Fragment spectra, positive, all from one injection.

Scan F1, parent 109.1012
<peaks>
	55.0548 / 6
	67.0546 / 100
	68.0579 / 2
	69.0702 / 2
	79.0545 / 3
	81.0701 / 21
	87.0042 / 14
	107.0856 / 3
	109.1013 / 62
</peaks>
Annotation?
The ion is C8H13+. RT = 242 s.
Peak assignments: m/z 109.1013 C8H13+ precursor; m/z 81.0701 C6H9+ loss of C2H4; m/z 67.0546 C5H7+ loss of C3H6; m/z 55.0548 C4H7+ loss of C4H6

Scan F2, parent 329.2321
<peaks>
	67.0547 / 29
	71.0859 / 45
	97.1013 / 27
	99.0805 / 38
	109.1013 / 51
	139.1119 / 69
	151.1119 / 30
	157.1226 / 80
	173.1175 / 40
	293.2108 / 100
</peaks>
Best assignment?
Ion C18H33O5+, likely [M+H]+ of C18H32O5; structure open. RT = 244 s.
Peak assignments: m/z 293.2108 C18H29O3+ loss of 2 H2O; m/z 173.1175 C9H17O3+; m/z 157.1226 C9H17O2+; m/z 151.1119 C10H15O+; m/z 139.1119 C9H15O+; m/z 109.1013 C8H13+; m/z 99.0805 C6H11O+; m/z 97.1013 C7H13+; m/z 71.0859 C5H11+; m/z 67.0547 C5H7+

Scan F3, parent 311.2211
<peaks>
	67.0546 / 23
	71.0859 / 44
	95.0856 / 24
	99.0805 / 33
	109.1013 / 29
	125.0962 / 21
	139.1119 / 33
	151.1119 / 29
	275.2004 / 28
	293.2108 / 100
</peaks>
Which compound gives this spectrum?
The ion is C18H31O4+. RT = 244 s.
Peak assignments: m/z 293.2108 C18H29O3+ loss of H2O; m/z 275.2004 C18H27O2+ loss of 2 H2O; m/z 151.1119 C10H15O+; m/z 139.1119 C9H15O+; m/z 125.0962 C8H13O+; m/z 109.1013 C8H13+; m/z 99.0805 C6H11O+; m/z 95.0856 C7H11+; m/z 71.0859 C5H11+; m/z 67.0546 C5H7+

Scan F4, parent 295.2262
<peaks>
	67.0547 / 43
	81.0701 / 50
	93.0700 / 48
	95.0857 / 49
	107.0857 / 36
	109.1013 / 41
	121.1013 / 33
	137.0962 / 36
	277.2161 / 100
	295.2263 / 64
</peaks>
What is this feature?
The ion is C18H31O3+. RT = 244 s.
Peak assignments: m/z 295.2263 C18H31O3+ precursor; m/z 277.2161 C18H29O2+ loss of H2O; m/z 137.0962 C9H13O+; m/z 109.1013 C8H13+; m/z 107.0857 C8H11+; m/z 95.0857 C7H11+; m/z 93.0700 C7H9+; m/z 81.0701 C6H9+; m/z 67.0547 C5H7+

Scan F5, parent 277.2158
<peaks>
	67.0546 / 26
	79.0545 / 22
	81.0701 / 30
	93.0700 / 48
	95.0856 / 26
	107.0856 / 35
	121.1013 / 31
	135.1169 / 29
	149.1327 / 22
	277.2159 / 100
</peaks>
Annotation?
The ion is C18H29O2+. RT = 245 s.
Peak assignments: m/z 277.2159 C18H29O2+ precursor; m/z 149.1327 C11H17+; m/z 135.1169 C10H15+; m/z 107.0856 C8H11+; m/z 95.0856 C7H11+; m/z 93.0700 C7H9+; m/z 81.0701 C6H9+; m/z 79.0545 C6H7+; m/z 67.0546 C5H7+

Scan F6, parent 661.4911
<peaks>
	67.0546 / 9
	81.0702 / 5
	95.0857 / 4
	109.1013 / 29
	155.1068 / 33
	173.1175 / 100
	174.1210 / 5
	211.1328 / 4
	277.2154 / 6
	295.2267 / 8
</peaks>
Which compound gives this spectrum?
The ion is C36H69O10+. RT = 245 s.
Peak assignments: m/z 295.2267 C18H31O3+; m/z 277.2154 C18H29O2+; m/z 211.1328 C12H19O3+; m/z 173.1175 C9H17O3+; m/z 155.1068 C9H15O2+; m/z 109.1013 C8H13+; m/z 81.0702 C6H9+; m/z 67.0546 C5H7+

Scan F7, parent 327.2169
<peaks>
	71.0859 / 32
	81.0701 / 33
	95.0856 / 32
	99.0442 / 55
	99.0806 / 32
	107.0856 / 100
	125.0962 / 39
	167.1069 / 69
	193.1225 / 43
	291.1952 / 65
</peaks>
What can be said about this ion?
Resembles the [M+H]+ spectrum of FA 18:3;O (m/z 295.2268); the precursor differs by +O2. Formula C18H30O5, [M+H]+. The formula is firmer than the structure. RT = 247 s.
Peak assignments: m/z 193.1225 C12H17O2+; m/z 167.1069 C10H15O2+; m/z 125.0962 C8H13O+; m/z 107.0856 C8H11+; m/z 99.0806 C6H11O+; m/z 99.0442 C5H7O2+; m/z 95.0856 C7H11+; m/z 81.0701 C6H9+; m/z 71.0859 C5H11+

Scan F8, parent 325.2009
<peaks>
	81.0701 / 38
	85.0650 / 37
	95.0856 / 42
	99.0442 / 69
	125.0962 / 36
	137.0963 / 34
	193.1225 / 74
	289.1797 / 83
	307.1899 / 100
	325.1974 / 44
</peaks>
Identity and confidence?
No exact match. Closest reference: FA 18:2;O3 ([M+H-2H2O]+ 293.2111), shifted by +31.9898 (+O2). Ion formula C18H29O5+. Treat the relationship as a lead only. RT = 248 s.
Peak assignments: m/z 325.1974 C18H29O5+ precursor; m/z 307.1899 C18H27O4+ loss of H2O; m/z 289.1797 C18H25O3+ loss of 2 H2O; m/z 193.1225 C12H17O2+; m/z 137.0963 C9H13O+; m/z 125.0962 C8H13O+; m/z 99.0442 C5H7O2+; m/z 95.0856 C7H11+; m/z 81.0701 C6H9+

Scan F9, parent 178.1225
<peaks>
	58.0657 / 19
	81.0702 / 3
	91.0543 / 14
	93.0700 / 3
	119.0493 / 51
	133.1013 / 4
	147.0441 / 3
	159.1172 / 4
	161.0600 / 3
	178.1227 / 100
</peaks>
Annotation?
The ion is C11H16NO+. RT = 248 s.
Possible structures for C11H16NO [M]+ (probability): (2-formylphenyl)methyl-trimethylazanium, C[N+](C)(C)Cc1ccccc1C=O, p=0.16; trimethyl(phenacyl)azanium, C[N+](C)(C)CC(=O)c1ccccc1, p=0.09; (3-formylphenyl)methyl-trimethylazanium, C[N+](C)(C)Cc1cccc(C=O)c1, p=0.06; none of these, p=0.69
Peak assignments: m/z 178.1227 C11H16NO+ precursor; m/z 133.1013 C10H13+ loss of CH3NO; m/z 119.0493 C8H7O+ loss of C3H9N; m/z 93.0700 C7H9+ loss of C4H7NO; m/z 91.0543 C7H7+ loss of C4H9NO; m/z 81.0702 C6H9+ loss of C5H7NO; m/z 58.0657 C3H8N+

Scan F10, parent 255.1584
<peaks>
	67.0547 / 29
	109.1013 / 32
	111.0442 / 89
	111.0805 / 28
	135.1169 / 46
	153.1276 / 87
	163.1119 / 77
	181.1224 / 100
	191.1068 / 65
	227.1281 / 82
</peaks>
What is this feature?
The ion is C14H23O4+. RT = 248 s.
Peak assignments: m/z 227.1281 C12H19O4+ loss of C2H4; m/z 191.1068 C12H15O2+ loss of C2H8O2; m/z 181.1224 C11H17O2+ loss of C3H6O2; m/z 163.1119 C11H15O+ loss of C3H8O3; m/z 153.1276 C10H17O+; m/z 135.1169 C10H15+; m/z 111.0805 C7H11O+; m/z 111.0442 C6H7O2+; m/z 109.1013 C8H13+; m/z 67.0547 C5H7+

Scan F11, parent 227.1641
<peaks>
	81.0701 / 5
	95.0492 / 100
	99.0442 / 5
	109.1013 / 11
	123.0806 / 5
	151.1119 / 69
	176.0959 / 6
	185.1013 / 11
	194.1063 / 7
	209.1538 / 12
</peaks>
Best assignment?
Ion C13H23O3+, likely [M+H]+ of C13H22O3; structure open. RT = 250 s.
Peak assignments: m/z 209.1538 C13H21O2+ loss of H2O; m/z 151.1119 C10H15O+ loss of C3H8O2; m/z 123.0806 C8H11O+; m/z 109.1013 C8H13+; m/z 99.0442 C5H7O2+; m/z 95.0492 C6H7O+; m/z 81.0701 C6H9+

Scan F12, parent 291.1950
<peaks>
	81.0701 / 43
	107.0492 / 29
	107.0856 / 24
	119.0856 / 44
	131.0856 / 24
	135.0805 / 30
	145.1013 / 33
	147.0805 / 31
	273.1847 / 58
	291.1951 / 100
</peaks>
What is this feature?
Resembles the [M+H-2H2O]+ spectrum of FA 18:2;O3 (m/z 293.2111); the precursor differs by -H2. That gives C18H27O3+. The link is tentative. RT = 254 s.
Peak assignments: m/z 291.1951 C18H27O3+ precursor; m/z 273.1847 C18H25O2+ loss of H2O; m/z 147.0805 C10H11O+; m/z 145.1013 C11H13+; m/z 135.0805 C9H11O+; m/z 131.0856 C10H11+; m/z 119.0856 C9H11+; m/z 107.0856 C8H11+; m/z 107.0492 C7H7O+; m/z 81.0701 C6H9+

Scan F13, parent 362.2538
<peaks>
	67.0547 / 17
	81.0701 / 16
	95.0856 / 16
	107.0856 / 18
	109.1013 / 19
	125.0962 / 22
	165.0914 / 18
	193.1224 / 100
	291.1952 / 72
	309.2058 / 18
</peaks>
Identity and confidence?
Ion C18H36NO6+, likely [M+NH4]+ of C18H32O6; structure open. RT = 254 s.
Peak assignments: m/z 309.2058 C18H29O4+ loss of 2 H2O + NH3; m/z 291.1952 C18H27O3+ loss of H9NO3; m/z 193.1224 C12H17O2+; m/z 165.0914 C10H13O2+; m/z 125.0962 C8H13O+; m/z 109.1013 C8H13+; m/z 107.0856 C8H11+; m/z 95.0856 C7H11+; m/z 81.0701 C6H9+; m/z 67.0547 C5H7+

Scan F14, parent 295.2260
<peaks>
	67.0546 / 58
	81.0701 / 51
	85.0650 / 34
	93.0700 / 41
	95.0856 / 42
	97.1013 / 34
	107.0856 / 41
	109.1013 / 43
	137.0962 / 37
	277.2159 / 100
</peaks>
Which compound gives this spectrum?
The ion is C18H31O3+. RT = 255 s.
Peak assignments: m/z 277.2159 C18H29O2+ loss of H2O; m/z 137.0962 C9H13O+; m/z 109.1013 C8H13+; m/z 107.0856 C8H11+; m/z 97.1013 C7H13+; m/z 95.0856 C7H11+; m/z 93.0700 C7H9+; m/z 85.0650 C5H9O+; m/z 81.0701 C6H9+; m/z 67.0546 C5H7+

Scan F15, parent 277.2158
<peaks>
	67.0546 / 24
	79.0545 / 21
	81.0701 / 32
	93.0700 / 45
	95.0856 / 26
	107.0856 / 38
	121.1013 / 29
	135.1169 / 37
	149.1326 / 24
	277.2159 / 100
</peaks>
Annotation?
The ion is C18H29O2+. RT = 255 s.
Peak assignments: m/z 277.2159 C18H29O2+ precursor; m/z 149.1326 C11H17+; m/z 135.1169 C10H15+; m/z 107.0856 C8H11+; m/z 95.0856 C7H11+; m/z 93.0700 C7H9+; m/z 81.0701 C6H9+; m/z 79.0545 C6H7+; m/z 67.0546 C5H7+

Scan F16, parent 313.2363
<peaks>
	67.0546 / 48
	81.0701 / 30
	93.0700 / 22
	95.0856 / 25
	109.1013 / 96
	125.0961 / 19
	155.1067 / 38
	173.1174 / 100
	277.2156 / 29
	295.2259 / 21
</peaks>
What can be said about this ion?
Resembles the [M+H]+ spectrum of FA 18:2;O (m/z 297.2424); the precursor differs by +O. So [M+H]+ of C18H32O4. The scaffold is a hypothesis. RT = 255 s.
Peak assignments: m/z 295.2259 C18H31O3+ loss of H2O; m/z 277.2156 C18H29O2+ loss of 2 H2O; m/z 155.1067 C9H15O2+; m/z 125.0961 C8H13O+; m/z 109.1013 C8H13+; m/z 95.0856 C7H11+; m/z 93.0700 C7H9+; m/z 81.0701 C6H9+; m/z 67.0546 C5H7+

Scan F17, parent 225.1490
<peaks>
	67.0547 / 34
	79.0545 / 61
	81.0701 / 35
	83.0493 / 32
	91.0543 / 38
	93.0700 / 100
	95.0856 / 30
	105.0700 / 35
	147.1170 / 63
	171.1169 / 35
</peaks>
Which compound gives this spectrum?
The ion is C13H21O3+. RT = 257 s.
Peak assignments: m/z 171.1169 C13H15+ loss of 3 H2O; m/z 147.1170 C11H15+ loss of C2H6O3; m/z 105.0700 C8H9+; m/z 95.0856 C7H11+; m/z 93.0700 C7H9+; m/z 91.0543 C7H7+; m/z 83.0493 C5H7O+; m/z 81.0701 C6H9+; m/z 79.0545 C6H7+; m/z 67.0547 C5H7+

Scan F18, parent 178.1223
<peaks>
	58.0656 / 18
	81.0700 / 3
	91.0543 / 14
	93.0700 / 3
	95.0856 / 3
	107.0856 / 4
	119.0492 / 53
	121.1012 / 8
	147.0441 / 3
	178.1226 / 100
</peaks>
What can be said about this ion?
The ion is C11H16NO+. RT = 259 s.
Possible structures for C11H16NO [M]+ (probability): (2-formylphenyl)methyl-trimethylazanium, C[N+](C)(C)Cc1ccccc1C=O, p=0.16; trimethyl(phenacyl)azanium, C[N+](C)(C)CC(=O)c1ccccc1, p=0.09; (3-formylphenyl)methyl-trimethylazanium, C[N+](C)(C)Cc1cccc(C=O)c1, p=0.06; none of these, p=0.69
Peak assignments: m/z 178.1226 C11H16NO+ precursor; m/z 119.0492 C8H7O+ loss of C3H9N; m/z 107.0856 C8H11+ loss of C3H5NO; m/z 95.0856 C7H11+ loss of C4H5NO; m/z 93.0700 C7H9+ loss of C4H7NO; m/z 91.0543 C7H7+ loss of C4H9NO; m/z 81.0700 C6H9+ loss of C5H7NO; m/z 58.0656 C3H8N+

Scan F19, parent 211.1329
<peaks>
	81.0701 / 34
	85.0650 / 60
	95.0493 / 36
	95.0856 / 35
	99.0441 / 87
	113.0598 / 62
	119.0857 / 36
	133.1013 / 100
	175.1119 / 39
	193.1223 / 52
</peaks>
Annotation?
The ion is C12H19O3+. RT = 259 s.
Peak assignments: m/z 193.1223 C12H17O2+ loss of H2O; m/z 175.1119 C12H15O+ loss of 2 H2O; m/z 133.1013 C10H13+ loss of C2H6O3; m/z 119.0857 C9H11+ loss of C3H8O3; m/z 113.0598 C6H9O2+ loss of C6H10O; m/z 99.0441 C5H7O2+; m/z 95.0856 C7H11+; m/z 95.0493 C6H7O+; m/z 85.0650 C5H9O+; m/z 81.0701 C6H9+

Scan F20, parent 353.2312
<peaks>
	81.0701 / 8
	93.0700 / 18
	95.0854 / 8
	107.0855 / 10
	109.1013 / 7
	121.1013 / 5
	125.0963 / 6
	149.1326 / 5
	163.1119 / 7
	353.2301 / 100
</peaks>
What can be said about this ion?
Level 3: related to FA 18:3;O, with +C2H2O2 (+58.0055 Da). Likely C20H32O5, observed as [M+H]+. The scaffold is a hypothesis. RT = 260 s.
Peak assignments: m/z 353.2301 C20H33O5+ precursor; m/z 163.1119 C11H15O+; m/z 149.1326 C11H17+; m/z 125.0963 C8H13O+; m/z 109.1013 C8H13+; m/z 107.0855 C8H11+; m/z 95.0854 C7H11+; m/z 93.0700 C7H9+; m/z 81.0701 C6H9+

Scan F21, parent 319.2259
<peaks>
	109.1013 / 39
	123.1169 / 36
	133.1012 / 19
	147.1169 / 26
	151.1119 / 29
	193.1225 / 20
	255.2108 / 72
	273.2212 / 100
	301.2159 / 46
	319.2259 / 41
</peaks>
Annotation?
The ion is C20H31O3+. Class: Prenol lipids. RT = 263 s.
Peak assignments: m/z 319.2259 C20H31O3+ precursor; m/z 301.2159 C20H29O2+ loss of H2O; m/z 273.2212 C19H29O+ loss of CH2O2; m/z 255.2108 C19H27+ loss of CH2O2 + H2O; m/z 193.1225 C12H17O2+; m/z 151.1119 C10H15O+; m/z 147.1169 C11H15+; m/z 133.1012 C10H13+; m/z 123.1169 C9H15+; m/z 109.1013 C8H13+

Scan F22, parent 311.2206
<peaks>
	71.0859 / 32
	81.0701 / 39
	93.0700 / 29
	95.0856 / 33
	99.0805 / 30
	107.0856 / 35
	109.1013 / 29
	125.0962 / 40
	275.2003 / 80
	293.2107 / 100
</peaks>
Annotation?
The ion is C18H31O4+. RT = 265 s.
Peak assignments: m/z 293.2107 C18H29O3+ loss of H2O; m/z 275.2003 C18H27O2+ loss of 2 H2O; m/z 125.0962 C8H13O+; m/z 109.1013 C8H13+; m/z 107.0856 C8H11+; m/z 99.0805 C6H11O+; m/z 95.0856 C7H11+; m/z 93.0700 C7H9+; m/z 81.0701 C6H9+; m/z 71.0859 C5H11+

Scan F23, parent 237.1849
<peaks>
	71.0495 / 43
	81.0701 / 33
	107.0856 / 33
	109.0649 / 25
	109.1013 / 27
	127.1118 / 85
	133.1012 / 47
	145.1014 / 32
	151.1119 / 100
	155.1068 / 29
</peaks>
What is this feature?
The ion is C15H25O2+. RT = 268 s.
Peak assignments: m/z 155.1068 C9H15O2+ loss of C6H10; m/z 151.1119 C10H15O+ loss of C5H10O; m/z 133.1012 C10H13+; m/z 127.1118 C8H15O+; m/z 109.1013 C8H13+; m/z 109.0649 C7H9O+; m/z 107.0856 C8H11+; m/z 81.0701 C6H9+; m/z 71.0495 C4H7O+

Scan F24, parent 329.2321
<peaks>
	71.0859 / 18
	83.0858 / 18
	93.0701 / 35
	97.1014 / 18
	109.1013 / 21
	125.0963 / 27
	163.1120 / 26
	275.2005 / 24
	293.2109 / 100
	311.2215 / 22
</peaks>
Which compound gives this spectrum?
The ion is C18H33O5+. RT = 274 s.
Peak assignments: m/z 311.2215 C18H31O4+ loss of H2O; m/z 293.2109 C18H29O3+ loss of 2 H2O; m/z 275.2005 C18H27O2+ loss of 3 H2O; m/z 163.1120 C11H15O+; m/z 125.0963 C8H13O+; m/z 109.1013 C8H13+; m/z 97.1014 C7H13+; m/z 93.0701 C7H9+; m/z 83.0858 C6H11+; m/z 71.0859 C5H11+

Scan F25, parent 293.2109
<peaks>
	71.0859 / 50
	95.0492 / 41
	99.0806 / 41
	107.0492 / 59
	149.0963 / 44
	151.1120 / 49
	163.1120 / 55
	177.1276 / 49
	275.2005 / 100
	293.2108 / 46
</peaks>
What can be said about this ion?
The ion is C18H29O3+. RT = 276 s.
Peak assignments: m/z 293.2108 C18H29O3+ precursor; m/z 275.2005 C18H27O2+ loss of H2O; m/z 177.1276 C12H17O+; m/z 163.1120 C11H15O+; m/z 151.1120 C10H15O+; m/z 149.0963 C10H13O+; m/z 107.0492 C7H7O+; m/z 99.0806 C6H11O+; m/z 95.0492 C6H7O+; m/z 71.0859 C5H11+

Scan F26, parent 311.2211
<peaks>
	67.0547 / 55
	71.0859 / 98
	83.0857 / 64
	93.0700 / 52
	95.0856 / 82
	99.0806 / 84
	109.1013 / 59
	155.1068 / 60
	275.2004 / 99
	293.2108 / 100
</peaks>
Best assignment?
The ion is C18H31O4+. RT = 276 s.
Peak assignments: m/z 293.2108 C18H29O3+ loss of H2O; m/z 275.2004 C18H27O2+ loss of 2 H2O; m/z 155.1068 C9H15O2+; m/z 109.1013 C8H13+; m/z 99.0806 C6H11O+; m/z 95.0856 C7H11+; m/z 93.0700 C7H9+; m/z 83.0857 C6H11+; m/z 71.0859 C5H11+; m/z 67.0547 C5H7+

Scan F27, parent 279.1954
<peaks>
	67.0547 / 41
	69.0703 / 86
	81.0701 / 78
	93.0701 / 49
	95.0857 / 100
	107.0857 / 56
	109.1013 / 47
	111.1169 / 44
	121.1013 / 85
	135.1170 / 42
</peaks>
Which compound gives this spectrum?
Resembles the [M+H-H2O]+ spectrum of FA 18:3;O (m/z 277.2162); the precursor differs by +O -CH2. Ion formula C17H27O3+. The scaffold is a hypothesis. RT = 278 s.
Peak assignments: m/z 135.1170 C10H15+; m/z 109.1013 C8H13+; m/z 107.0857 C8H11+; m/z 95.0857 C7H11+; m/z 93.0701 C7H9+; m/z 81.0701 C6H9+; m/z 69.0703 C5H9+; m/z 67.0547 C5H7+

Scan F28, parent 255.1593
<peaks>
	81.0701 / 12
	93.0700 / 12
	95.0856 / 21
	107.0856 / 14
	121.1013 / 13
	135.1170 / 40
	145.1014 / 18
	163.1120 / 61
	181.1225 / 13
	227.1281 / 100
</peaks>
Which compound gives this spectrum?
Ion C14H23O4+, likely [M+H]+ of C14H22O4; structure open. RT = 280 s.
Peak assignments: m/z 227.1281 C12H19O4+ loss of C2H4; m/z 181.1225 C11H17O2+ loss of C3H6O2; m/z 163.1120 C11H15O+ loss of C3H8O3; m/z 145.1014 C11H13+; m/z 135.1170 C10H15+; m/z 107.0856 C8H11+; m/z 95.0856 C7H11+; m/z 93.0700 C7H9+; m/z 81.0701 C6H9+

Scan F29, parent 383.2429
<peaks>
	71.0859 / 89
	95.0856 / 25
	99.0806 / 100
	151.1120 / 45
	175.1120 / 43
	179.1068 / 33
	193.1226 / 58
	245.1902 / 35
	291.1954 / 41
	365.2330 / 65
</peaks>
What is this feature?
Ion formula probably C21H35O6+. RT = 280 s.
Peak assignments: m/z 365.2330 C21H33O5+ loss of H2O; m/z 291.1954 C18H27O3+ loss of C3H8O3; m/z 245.1902 C17H25O+; m/z 193.1226 C12H17O2+; m/z 179.1068 C11H15O2+; m/z 175.1120 C12H15O+; m/z 151.1120 C10H15O+; m/z 99.0806 C6H11O+; m/z 95.0856 C7H11+; m/z 71.0859 C5H11+

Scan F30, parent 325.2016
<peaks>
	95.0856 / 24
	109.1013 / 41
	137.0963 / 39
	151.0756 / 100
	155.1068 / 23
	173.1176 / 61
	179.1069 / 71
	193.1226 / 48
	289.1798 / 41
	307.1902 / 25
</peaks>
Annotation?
The ion is C18H29O5+. RT = 281 s.
Peak assignments: m/z 307.1902 C18H27O4+ loss of H2O; m/z 289.1798 C18H25O3+ loss of 2 H2O; m/z 193.1226 C12H17O2+; m/z 179.1069 C11H15O2+; m/z 173.1176 C9H17O3+; m/z 155.1068 C9H15O2+; m/z 151.0756 C9H11O2+; m/z 137.0963 C9H13O+; m/z 109.1013 C8H13+; m/z 95.0856 C7H11+

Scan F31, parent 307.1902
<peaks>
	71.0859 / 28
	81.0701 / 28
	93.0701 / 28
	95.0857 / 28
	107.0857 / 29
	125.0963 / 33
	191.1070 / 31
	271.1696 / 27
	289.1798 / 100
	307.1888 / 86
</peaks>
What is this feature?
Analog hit: FA 18:2;O3 | [M+H-2H2O]+ | delta +13.9793 | +O -H2. Ion formula C18H27O4+. Reads as CH2 oxidized to a carbonyl. The formula is firmer than the structure. Possibly an in-source product of F30. RT = 281 s.
Peak assignments: m/z 307.1888 C18H27O4+ precursor; m/z 289.1798 C18H25O3+ loss of H2O; m/z 271.1696 C18H23O2+ loss of 2 H2O; m/z 125.0963 C8H13O+; m/z 107.0857 C8H11+; m/z 95.0857 C7H11+; m/z 93.0701 C7H9+; m/z 81.0701 C6H9+

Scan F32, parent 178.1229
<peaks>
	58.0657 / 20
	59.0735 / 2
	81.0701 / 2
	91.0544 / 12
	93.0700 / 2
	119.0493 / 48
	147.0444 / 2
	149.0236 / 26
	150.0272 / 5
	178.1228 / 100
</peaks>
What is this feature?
Ion C11H16NO+, likely [M]+ of C11H16NO; structure open. RT = 282 s.
Possible structures for C11H16NO [M]+ (probability): (2-formylphenyl)methyl-trimethylazanium, C[N+](C)(C)Cc1ccccc1C=O, p=0.30; (3-formylphenyl)methyl-trimethylazanium, C[N+](C)(C)Cc1cccc(C=O)c1, p=0.25; trimethyl(phenacyl)azanium, C[N+](C)(C)CC(=O)c1ccccc1, p=0.09; none of these, p=0.36
Peak assignments: m/z 178.1228 C11H16NO+ precursor; m/z 119.0493 C8H7O+ loss of C3H9N; m/z 93.0700 C7H9+ loss of C4H7NO; m/z 91.0544 C7H7+ loss of C4H9NO; m/z 58.0657 C3H8N+

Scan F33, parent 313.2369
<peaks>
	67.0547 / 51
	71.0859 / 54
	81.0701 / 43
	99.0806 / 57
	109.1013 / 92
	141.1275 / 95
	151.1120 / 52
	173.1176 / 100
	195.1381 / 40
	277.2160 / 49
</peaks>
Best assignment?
The ion is C18H33O4+. RT = 282 s.
Peak assignments: m/z 277.2160 C18H29O2+ loss of 2 H2O; m/z 195.1381 C12H19O2+; m/z 173.1176 C9H17O3+; m/z 151.1120 C10H15O+; m/z 141.1275 C9H17O+; m/z 109.1013 C8H13+; m/z 99.0806 C6H11O+; m/z 81.0701 C6H9+; m/z 71.0859 C5H11+; m/z 67.0547 C5H7+

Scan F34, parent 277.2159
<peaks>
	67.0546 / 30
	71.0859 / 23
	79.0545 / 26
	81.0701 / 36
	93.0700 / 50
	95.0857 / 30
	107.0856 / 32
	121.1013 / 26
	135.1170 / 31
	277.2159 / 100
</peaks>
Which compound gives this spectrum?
The ion is C18H29O2+. RT = 283 s.
Peak assignments: m/z 277.2159 C18H29O2+ precursor; m/z 135.1170 C10H15+; m/z 107.0856 C8H11+; m/z 95.0857 C7H11+; m/z 93.0700 C7H9+; m/z 81.0701 C6H9+; m/z 79.0545 C6H7+; m/z 71.0859 C5H11+; m/z 67.0546 C5H7+

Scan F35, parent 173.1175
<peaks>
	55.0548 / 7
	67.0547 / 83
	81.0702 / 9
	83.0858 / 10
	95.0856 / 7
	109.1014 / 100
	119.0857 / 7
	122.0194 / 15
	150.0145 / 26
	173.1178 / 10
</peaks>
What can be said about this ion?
Ion C9H17O3+, likely [M+H]+ of C9H16O3; structure open. RT = 286 s.
Possible structures for C9H16O3 [M+H]+ (probability): FA 9:1+1O, O=CCCCCCCCC(=O)O, p=0.11; none of these, p=0.89
Peak assignments: m/z 173.1178 C9H17O3+ precursor; m/z 119.0857 C9H11+ loss of 3 H2O; m/z 109.1014 C8H13+ loss of CH2O2 + H2O; m/z 95.0856 C7H11+ loss of C2H6O3; m/z 83.0858 C6H11+ loss of C3H6O3; m/z 81.0702 C6H9+ loss of C3H8O3; m/z 67.0547 C5H7+; m/z 55.0548 C4H7+

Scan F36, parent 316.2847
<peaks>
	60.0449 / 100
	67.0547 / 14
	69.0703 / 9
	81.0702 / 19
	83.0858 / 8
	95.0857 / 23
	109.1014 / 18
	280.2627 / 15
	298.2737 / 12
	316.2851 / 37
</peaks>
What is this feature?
Ion C18H38NO3+, likely [M+H]+ of C18H37NO3; structure open. RT = 287 s.
Peak assignments: m/z 316.2851 C18H38NO3+ precursor; m/z 298.2737 C18H36NO2+ loss of H2O; m/z 280.2627 C18H34NO+ loss of 2 H2O; m/z 109.1014 C8H13+; m/z 95.0857 C7H11+; m/z 83.0858 C6H11+; m/z 81.0702 C6H9+; m/z 69.0703 C5H9+; m/z 67.0547 C5H7+; m/z 60.0449 C2H6NO+

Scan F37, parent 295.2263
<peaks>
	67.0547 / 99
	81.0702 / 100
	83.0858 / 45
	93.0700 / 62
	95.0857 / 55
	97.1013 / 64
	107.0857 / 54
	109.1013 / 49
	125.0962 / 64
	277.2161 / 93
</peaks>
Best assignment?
The ion is C18H31O3+. RT = 287 s.
Peak assignments: m/z 277.2161 C18H29O2+ loss of H2O; m/z 125.0962 C8H13O+; m/z 109.1013 C8H13+; m/z 107.0857 C8H11+; m/z 97.1013 C7H13+; m/z 95.0857 C7H11+; m/z 93.0700 C7H9+; m/z 83.0858 C6H11+; m/z 81.0702 C6H9+; m/z 67.0547 C5H7+

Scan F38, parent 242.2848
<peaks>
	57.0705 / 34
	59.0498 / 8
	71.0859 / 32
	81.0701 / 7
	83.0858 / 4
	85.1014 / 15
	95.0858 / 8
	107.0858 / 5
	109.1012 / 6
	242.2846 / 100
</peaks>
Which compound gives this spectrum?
The ion is C16H36N+. RT = 288 s.
Peak assignments: m/z 242.2846 C16H36N+ precursor; m/z 85.1014 C6H13+; m/z 83.0858 C6H11+; m/z 71.0859 C5H11+; m/z 57.0705 C4H9+

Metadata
Source: Homo sapiens
Acquired on: Q Exactive
Material: vagina
Extract: ethanol-water (9:1)
Method: C18 positive ESI, Q Exactive
Clinical group: healthy
Title: Amerindians UrbanizationGradient
